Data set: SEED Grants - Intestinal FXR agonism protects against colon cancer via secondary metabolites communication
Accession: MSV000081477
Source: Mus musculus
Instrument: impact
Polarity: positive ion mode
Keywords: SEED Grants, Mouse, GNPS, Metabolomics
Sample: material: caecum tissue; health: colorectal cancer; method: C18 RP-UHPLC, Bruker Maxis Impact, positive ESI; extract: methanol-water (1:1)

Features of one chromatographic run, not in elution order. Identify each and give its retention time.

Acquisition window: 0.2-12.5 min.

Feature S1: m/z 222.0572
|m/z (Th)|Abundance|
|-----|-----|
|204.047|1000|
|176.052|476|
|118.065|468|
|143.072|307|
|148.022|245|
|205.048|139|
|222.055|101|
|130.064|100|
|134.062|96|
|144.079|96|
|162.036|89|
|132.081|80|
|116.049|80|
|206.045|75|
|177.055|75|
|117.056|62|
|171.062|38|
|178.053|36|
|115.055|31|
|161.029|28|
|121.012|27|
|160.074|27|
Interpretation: Likely formula C11H11NO2S ([M+H]+, ion C11H12NO2S+). RT 214 s.
Chance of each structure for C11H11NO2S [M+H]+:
3-(2-sulfanylidene-1,3-dihydroindol-3-yl)propanoic acid, O=C(O)CCC1C(=S)Nc2ccccc21 10%
something else 90%
Peak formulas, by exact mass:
222.055 = C11H12NO2S+ (precursor)
204.047 = C11H10NOS+ loss of H2O
176.052 = C10H10NS+ loss of CH2O2
162.036 = C9H8NS+ loss of C2H4O2
148.022 = C8H6NS+ loss of C3H6O2
132.081 = C9H10N+ loss of C2H2O2S
130.064 = C9H8N+ loss of C2H4O2S
118.065 = C8H8N+
116.049 = C8H6N+

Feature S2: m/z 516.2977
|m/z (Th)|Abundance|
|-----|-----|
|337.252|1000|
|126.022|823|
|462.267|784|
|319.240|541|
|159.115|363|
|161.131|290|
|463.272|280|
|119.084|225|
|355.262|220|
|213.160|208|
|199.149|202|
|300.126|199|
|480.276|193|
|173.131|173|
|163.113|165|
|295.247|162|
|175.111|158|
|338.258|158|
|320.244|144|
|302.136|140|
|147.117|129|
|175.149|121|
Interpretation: Level 3: C26H45NO7S | [M+H]+ | taurohyocholic acid or isomer | CC(CCC(=O)NCCS(=O)(=O)O)C1CCC2C3C(O)C(O)C4CC(O)CCC4(C)C3CCC12C. RT 242 s.
Peak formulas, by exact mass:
480.276 = C26H42NO5S+ loss of 2 H2O
462.267 = C26H40NO4S+ loss of 3 H2O
355.262 = C24H35O2+
337.252 = C24H33O+
319.240 = C24H31+
300.126 = C14H22NO4S+
199.149 = C15H19+
175.149 = C13H19+
175.111 = C12H15O+
173.131 = C13H17+
161.131 = C12H17+
147.117 = C11H15+
126.022 = C2H8NO3S+
119.084 = C9H11+

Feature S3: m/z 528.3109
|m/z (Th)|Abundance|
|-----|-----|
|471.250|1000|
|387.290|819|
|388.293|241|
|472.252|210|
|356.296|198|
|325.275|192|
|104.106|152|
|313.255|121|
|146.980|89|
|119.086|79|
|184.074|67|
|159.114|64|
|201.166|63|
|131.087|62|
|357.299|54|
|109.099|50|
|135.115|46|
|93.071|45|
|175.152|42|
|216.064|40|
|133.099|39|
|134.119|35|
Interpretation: Ion formula C27H47NO7P+; adduct and structure open. RT 383 s.
Peak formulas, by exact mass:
471.250 = C24H40O7P+ loss of C3H7N
387.290 = C25H39O3+
356.296 = C24H38NO+
325.275 = C20H37O3+
135.115 = C10H15+
119.086 = C9H11+
104.106 = C5H14NO+

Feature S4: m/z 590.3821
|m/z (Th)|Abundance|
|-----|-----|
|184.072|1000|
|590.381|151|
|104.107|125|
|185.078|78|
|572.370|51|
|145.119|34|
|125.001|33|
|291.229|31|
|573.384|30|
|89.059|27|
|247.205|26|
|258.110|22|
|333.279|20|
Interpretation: Likely formula C30H56NO8P ([M+H]+, ion C30H57NO8P+). RT 418 s.
Chance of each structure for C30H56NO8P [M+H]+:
CCCCCc1oc(CCCCCCCCCCC(=O)OCC(O)COP(=O)([O-])OCC[N+](C)(C)C)c(C)c1C (in silico) 13%
CCCCCc1oc(CCCCCCCCCCC(=O)OC(CO)COP(=O)([O-])OCC[N+](C)(C)C)c(C)c1C (in silico) 7%
something else 80%
Peak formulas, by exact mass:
590.381 = C30H57NO8P+ (precursor)
572.370 = C30H55NO7P+ loss of H2O
104.107 = C5H14NO+

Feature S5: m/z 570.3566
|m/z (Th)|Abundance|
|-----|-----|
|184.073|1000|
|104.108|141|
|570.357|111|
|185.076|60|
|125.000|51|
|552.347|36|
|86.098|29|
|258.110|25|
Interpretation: lysophosphatidylcholine; LPC 22:5; C30H52NO7P; [M+H]+. RT 389 s.
Peak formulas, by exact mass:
570.357 = C30H53NO7P+ (precursor)
125.000 = C2H6O4P+
104.108 = C5H14NO+

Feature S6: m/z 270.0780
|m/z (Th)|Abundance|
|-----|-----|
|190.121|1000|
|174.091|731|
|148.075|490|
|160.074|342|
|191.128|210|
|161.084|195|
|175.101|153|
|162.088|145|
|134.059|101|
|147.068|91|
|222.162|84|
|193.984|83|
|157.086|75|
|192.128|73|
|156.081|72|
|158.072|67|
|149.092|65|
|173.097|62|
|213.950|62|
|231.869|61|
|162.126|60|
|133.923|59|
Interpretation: Ion formula C12H16NO4S+; adduct and structure open. RT 161 s.
Chance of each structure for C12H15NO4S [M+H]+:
CC1=CC(C)(C)Nc2ccc(OS(=O)(=O)O)cc21 (in silico) 12%
something else 88%
Peak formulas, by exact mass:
190.121 = C12H16NO+ loss of SO3
174.091 = C11H12NO+ loss of CH4O3S
160.074 = C10H10NO+
157.086 = C8H13O3+
156.081 = C11H10N+
148.075 = C9H10NO+
134.059 = C8H8NO+

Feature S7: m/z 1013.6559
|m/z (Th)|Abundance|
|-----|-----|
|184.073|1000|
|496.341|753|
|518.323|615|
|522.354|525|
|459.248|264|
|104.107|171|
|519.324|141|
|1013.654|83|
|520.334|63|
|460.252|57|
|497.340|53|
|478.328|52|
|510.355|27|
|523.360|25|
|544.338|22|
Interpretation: Ion formula C48H100N2NaO14P2+; adduct and structure open. RT 395 s.
Peak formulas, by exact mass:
1013.654 = C48H100N2NaO14P2+ (precursor)
104.107 = C5H14NO+

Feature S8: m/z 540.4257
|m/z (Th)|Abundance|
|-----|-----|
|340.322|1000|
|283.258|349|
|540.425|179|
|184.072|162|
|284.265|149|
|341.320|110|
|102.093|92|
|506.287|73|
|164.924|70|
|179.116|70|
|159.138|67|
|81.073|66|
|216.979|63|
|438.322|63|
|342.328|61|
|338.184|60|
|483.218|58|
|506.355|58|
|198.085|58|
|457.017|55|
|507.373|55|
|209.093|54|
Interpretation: Ion formula C31H58NO6+; adduct and structure open. RT 428 s.
Peak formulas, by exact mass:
540.425 = C31H58NO6+ (precursor)
438.322 = C25H44NO5+
340.322 = C21H42NO2+
159.138 = C9H19O2+

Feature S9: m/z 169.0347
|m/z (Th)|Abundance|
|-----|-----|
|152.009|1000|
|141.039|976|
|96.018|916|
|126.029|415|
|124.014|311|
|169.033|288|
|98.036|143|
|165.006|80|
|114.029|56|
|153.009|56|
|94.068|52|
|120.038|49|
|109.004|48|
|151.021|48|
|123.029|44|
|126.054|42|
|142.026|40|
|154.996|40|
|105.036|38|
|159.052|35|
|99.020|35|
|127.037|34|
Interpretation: [M+H]+ of C5H4N4O3. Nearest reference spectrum Uric acid, c12[nH]c(=O)[nH]c1[nH]c(=O)[nH]c2=O; the fit is partial, so an isomer is as likely. RT 20 s.
Peak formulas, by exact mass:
169.033 = C5H5N4O3+ (precursor)
141.039 = C4H5N4O2+ loss of CO
126.029 = C4H4N3O2+ loss of HNCO
124.014 = C4H2N3O2+ loss of CH3NO
96.018 = C3H2N3O+ loss of C2H3NO2

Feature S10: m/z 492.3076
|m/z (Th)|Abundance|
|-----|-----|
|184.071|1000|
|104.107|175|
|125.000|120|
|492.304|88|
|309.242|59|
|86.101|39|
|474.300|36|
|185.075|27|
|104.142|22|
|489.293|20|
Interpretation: Lipid: LPC 16:2 (C24H46NO7P, [M+H]+). RT 348 s.
Peak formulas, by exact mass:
492.304 = C24H47NO7P+ (precursor)
309.242 = C19H33O3+
125.000 = C2H6O4P+
104.107 = C5H14NO+

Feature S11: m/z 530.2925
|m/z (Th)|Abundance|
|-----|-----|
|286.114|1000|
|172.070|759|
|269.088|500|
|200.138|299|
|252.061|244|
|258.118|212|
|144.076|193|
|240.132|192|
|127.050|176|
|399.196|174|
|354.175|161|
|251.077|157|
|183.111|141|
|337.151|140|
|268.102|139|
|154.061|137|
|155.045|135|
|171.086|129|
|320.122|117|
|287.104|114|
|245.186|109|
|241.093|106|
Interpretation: Likely formula C22H39N7O8 ([M+H]+, ion C22H40N7O8+). Class: Polypeptides. RT 174 s.
Peak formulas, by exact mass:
399.196 = C16H27N6O6+
337.151 = C15H21N4O5+
320.122 = C10H18N5O7+
286.114 = C10H16N5O5+
269.088 = C10H13N4O5+
245.186 = C12H25N2O3+
172.070 = C6H10N3O3+
155.045 = C6H7N2O3+
154.061 = C6H8N3O2+
144.076 = C5H10N3O2+
127.050 = C5H7N2O2+

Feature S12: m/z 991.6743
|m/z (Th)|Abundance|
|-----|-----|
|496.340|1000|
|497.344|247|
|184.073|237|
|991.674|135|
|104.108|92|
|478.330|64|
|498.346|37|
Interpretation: Ion formula C48H101N2O14P2+; adduct and structure open. RT 394 s.
Peak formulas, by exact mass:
991.674 = C48H101N2O14P2+ (precursor)
104.108 = C5H14NO+

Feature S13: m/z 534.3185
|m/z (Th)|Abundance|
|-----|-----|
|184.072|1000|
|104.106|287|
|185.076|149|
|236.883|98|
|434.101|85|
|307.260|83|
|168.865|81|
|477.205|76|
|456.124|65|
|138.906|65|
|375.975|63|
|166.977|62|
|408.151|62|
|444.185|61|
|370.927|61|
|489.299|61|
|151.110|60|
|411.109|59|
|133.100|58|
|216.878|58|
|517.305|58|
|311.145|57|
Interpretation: Ion formula C26H49NO8P+; adduct and structure open. RT 329 s.
Peak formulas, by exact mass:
489.299 = C25H46O7P+ loss of CH3NO
307.260 = C20H35O2+
151.110 = C10H15O+
133.100 = C10H13+
104.106 = C5H14NO+

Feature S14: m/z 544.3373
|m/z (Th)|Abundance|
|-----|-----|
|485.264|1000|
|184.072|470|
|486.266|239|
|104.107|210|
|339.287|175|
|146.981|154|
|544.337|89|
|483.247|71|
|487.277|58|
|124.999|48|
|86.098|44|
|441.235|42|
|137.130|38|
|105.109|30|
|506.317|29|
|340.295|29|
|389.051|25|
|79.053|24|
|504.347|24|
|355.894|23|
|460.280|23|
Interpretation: Likely formula C26H52NO7P ([M+Na]+, ion C26H52NNaO7P+). Class: Glycerophospholipids. RT 408 s.
Peak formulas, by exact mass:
544.337 = C26H52NNaO7P+ (precursor)
487.277 = C23H45NaO7P+ loss of C3H7N
485.264 = C23H43NaO7P+ loss of C3H9N
441.235 = C21H39NaO6P+
146.981 = C2H5NaO4P+
104.107 = C5H14NO+

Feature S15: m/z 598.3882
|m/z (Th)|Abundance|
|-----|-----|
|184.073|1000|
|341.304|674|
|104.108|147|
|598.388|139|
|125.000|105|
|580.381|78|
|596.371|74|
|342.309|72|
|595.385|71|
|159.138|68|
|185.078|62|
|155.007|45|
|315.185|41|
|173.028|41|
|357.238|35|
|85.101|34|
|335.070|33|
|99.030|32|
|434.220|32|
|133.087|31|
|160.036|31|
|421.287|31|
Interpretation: Level 3: LPC 24:5 | C32H56NO7P | [M+H]+. Double-bond position and branching are not determined. RT 419 s.
Peak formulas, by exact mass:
598.388 = C32H57NO7P+ (precursor)
341.304 = C21H41O3+
159.138 = C9H19O2+
125.000 = C2H6O4P+

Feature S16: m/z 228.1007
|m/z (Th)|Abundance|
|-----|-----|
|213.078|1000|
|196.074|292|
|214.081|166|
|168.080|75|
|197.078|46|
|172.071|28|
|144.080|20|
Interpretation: Likely formula C14H13NO2 ([M+H]+, ion C14H14NO2+). RT 229 s.
Peak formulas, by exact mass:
196.074 = C13H10NO+ loss of CH4O
168.080 = C12H10N+ loss of C2H4O2

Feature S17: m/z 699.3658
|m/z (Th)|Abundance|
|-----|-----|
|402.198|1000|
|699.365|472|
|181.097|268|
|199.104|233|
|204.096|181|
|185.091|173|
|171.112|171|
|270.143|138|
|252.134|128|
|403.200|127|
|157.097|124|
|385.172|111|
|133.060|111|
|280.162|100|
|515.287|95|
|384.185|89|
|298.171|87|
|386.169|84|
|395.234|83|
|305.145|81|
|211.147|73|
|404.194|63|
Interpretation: Likely formula C30H50N8O11 ([M+H]+, ion C30H51N8O11+). RT 154 s.
Peak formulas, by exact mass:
699.365 = C30H51N8O11+ (precursor)
404.194 = C19H26N5O5+
298.171 = C9H24N5O6+
280.162 = C9H22N5O5+
252.134 = C12H18N3O3+
211.147 = C16H19+
204.096 = C7H14N3O4+
185.091 = C8H13N2O3+
181.097 = C9H13N2O2+
171.112 = C8H15N2O2+
157.097 = C7H13N2O2+
133.060 = C4H9N2O3+

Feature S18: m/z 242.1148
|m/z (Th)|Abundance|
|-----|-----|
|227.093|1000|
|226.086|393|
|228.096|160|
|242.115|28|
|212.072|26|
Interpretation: Likely formula C15H15NO2 ([M+H]+, ion C15H16NO2+). RT 262 s.
Chance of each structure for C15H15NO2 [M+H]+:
CC1(C)CCc2c1nc1ccccc1c2C(=O)O 16%
something else 84%
Peak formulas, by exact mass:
242.115 = C15H16NO2+ (precursor)
226.086 = C14H12NO2+ loss of CH4

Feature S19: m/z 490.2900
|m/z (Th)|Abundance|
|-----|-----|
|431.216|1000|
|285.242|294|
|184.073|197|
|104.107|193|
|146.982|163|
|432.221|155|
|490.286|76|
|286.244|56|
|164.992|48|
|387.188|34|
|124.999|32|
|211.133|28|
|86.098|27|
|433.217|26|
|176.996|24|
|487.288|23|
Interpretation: C22H46NO7P, [M+Na]+: LPC 14:0 or an isomer (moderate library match). RT 355 s.
Peak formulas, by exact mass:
431.216 = C19H37NaO7P+ loss of C3H9N
387.188 = C17H33NaO6P+
285.242 = C17H33O3+
146.982 = C2H5NaO4P+
104.107 = C5H14NO+
